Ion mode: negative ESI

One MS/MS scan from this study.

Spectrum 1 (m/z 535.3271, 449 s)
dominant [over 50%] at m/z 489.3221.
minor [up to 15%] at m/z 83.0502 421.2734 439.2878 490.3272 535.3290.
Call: Composition C30H47O8-; not identified further. Estimated probability 0.92.
Assigned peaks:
- 83.0502: C5H7O-
- 421.2734: C28H37O3- loss of C2H10O5
- 489.3221: C29H45O6- loss of CH2O2
- 535.3290: C30H47O8- precursor
